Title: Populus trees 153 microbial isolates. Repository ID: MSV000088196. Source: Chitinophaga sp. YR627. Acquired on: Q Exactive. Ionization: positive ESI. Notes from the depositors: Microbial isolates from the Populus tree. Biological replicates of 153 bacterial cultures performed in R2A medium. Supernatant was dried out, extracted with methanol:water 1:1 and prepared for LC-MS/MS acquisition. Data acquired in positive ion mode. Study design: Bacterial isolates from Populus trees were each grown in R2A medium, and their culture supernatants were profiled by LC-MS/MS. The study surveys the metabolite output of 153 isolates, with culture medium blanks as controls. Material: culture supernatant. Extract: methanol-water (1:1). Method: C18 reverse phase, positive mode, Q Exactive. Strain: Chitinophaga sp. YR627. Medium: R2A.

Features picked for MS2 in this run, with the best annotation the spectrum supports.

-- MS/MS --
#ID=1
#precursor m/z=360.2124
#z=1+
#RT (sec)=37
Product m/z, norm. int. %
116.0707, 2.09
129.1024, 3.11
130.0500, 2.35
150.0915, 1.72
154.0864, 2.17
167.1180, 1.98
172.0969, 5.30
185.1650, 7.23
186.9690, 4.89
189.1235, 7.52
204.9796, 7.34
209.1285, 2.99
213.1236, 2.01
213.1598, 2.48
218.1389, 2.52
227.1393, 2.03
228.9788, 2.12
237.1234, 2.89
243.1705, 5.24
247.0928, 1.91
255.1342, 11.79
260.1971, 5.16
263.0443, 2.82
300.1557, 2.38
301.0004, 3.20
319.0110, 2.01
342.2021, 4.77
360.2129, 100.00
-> The ion is C16H30N3O6+.
Annotated peaks: 360.2129 precursor; 342.2021 C16H28N3O5+; 300.1557 C13H22N3O5+; 260.1971 C12H26N3O3+; 255.1342 C12H19N2O4+; 247.0928 C9H15N2O6+; 243.1705 C12H23N2O3+; 227.1393 C11H19N2O3+; 218.1389 C10H20NO4+; 213.1598 C11H21N2O2+; 213.1236 C10H17N2O3+; 209.1285 C11H17N2O2+; 189.1235 C8H17N2O3+; 185.1650 C10H21N2O+; 172.0969 C8H14NO3+; 167.1180 C9H15N2O+; 154.0864 C8H12NO2+; 150.0915 C9H12NO+; 130.0500 C5H8NO3+; 129.1024 C6H13N2O+; 116.0707 C5H10NO2+

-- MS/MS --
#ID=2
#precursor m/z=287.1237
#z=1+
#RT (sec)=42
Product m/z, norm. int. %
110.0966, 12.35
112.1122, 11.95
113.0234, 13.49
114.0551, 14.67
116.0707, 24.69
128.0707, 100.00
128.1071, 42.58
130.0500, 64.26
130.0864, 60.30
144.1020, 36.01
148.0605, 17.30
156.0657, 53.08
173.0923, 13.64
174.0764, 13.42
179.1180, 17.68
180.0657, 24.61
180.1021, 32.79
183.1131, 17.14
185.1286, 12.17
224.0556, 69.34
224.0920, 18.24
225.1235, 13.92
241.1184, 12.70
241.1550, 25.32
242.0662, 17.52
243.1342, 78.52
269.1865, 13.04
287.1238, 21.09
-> The ion is C12H19N2O6+. Class: Carboxylic acids and derivatives.
Annotated peaks: 287.1238 precursor; 243.1342 C11H19N2O4+; 242.0662 C10H12NO6+; 241.1184 C11H17N2O4+; 225.1235 C11H17N2O3+; 224.0920 C11H14NO4+; 224.0556 C10H10NO5+; 185.1286 C9H17N2O2+; 183.1131 C9H15N2O2+; 180.1021 C10H14NO2+; 180.0657 C9H10NO3+; 179.1180 C10H15N2O+; 174.0764 C7H12NO4+; 173.0923 C7H13N2O3+; 156.0657 C7H10NO3+; 148.0605 C5H10NO4+; 144.1020 C7H14NO2+; 130.0864 C6H12NO2+; 130.0500 C5H8NO3+; 128.1071 C7H14NO+; 128.0707 C6H10NO2+; 116.0707 C5H10NO2+; 114.0551 C5H8NO2+; 113.0234 C5H5O3+; 112.1122 C7H14N+; 110.0966 C7H12N+

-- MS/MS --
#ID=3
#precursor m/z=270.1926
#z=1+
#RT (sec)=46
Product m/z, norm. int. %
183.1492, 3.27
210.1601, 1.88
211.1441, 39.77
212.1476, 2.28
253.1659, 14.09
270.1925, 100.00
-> Ion C12H24N5O2+, likely [M+H]+ of C12H23N5O2; structure open. Class: Carboxylic acids and derivatives.
Annotated peaks: 270.1925 precursor; 253.1659 C12H21N4O2+; 211.1441 C11H19N2O2+; 210.1601 C11H20N3O+; 183.1492 C10H19N2O+
Chance of each structure for C12H23N5O2 [M+H]+: cyclo(L-Leu-Arg), CC(C)CC1NC(=O)C(CCCNC(=N)N)NC1=O, p=43%; CCC(C)C1NC(=O)C(CCCNC(=N)N)NC1=O (in silico), p=4%; something else, p=53%

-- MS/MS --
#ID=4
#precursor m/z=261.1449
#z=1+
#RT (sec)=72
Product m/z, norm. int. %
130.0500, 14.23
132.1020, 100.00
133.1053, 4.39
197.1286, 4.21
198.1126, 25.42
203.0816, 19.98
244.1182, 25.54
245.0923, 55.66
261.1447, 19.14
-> Ion C11H21N2O5+, likely [M+H]+ of C11H20N2O5; structure open. Class: Carboxylic acids and derivatives.
Annotated peaks: 261.1447 precursor; 244.1182 C11H18NO5+; 198.1126 C10H16NO3+; 197.1286 C10H17N2O2+; 132.1020 C6H14NO2+; 130.0500 C5H8NO3+
Chance of each structure for C11H20N2O5 [M+H]+: gamma-Glutamylleucine, CC(C)CC(NC(=O)CCC(N)C(=O)O)C(=O)O, p=6%; gamma-Glu-Ile, CCC(C)C(NC(=O)CCC(N)C(=O)O)C(=O)O, p=5%; something else, p=89%

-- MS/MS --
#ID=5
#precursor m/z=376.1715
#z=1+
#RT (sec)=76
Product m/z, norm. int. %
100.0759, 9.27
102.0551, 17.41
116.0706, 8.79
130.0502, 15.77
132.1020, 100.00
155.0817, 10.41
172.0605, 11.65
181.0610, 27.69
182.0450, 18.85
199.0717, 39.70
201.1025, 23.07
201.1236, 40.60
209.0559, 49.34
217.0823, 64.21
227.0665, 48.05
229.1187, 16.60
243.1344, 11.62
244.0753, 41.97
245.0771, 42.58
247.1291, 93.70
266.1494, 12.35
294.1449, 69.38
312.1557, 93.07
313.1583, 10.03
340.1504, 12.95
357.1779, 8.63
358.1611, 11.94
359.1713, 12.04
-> Ion C15H26N3O8+, likely [M+H]+ of C15H25N3O8; structure open. Class: Polypeptides.
Annotated peaks: 358.1611 C15H24N3O7+; 340.1504 C15H22N3O6+; 312.1557 C14H22N3O5+; 294.1449 C14H20N3O4+; 266.1494 C13H20N3O3+; 247.1291 C10H19N2O5+; 245.0771 C9H13N2O6+; 243.1344 C11H19N2O4+; 229.1187 C10H17N2O4+; 227.0665 C9H11N2O5+; 217.0823 C8H13N2O5+; 201.1236 C9H17N2O3+; 201.1025 C12H13N2O+; 199.0717 C8H11N2O4+; 182.0450 C8H8NO4+; 181.0610 C8H9N2O3+; 172.0605 C7H10NO4+; 155.0817 C7H11N2O2+; 132.1020 C6H14NO2+; 130.0502 C5H8NO3+; 116.0706 C5H10NO2+; 102.0551 C4H8NO2+; 100.0759 C5H10NO+
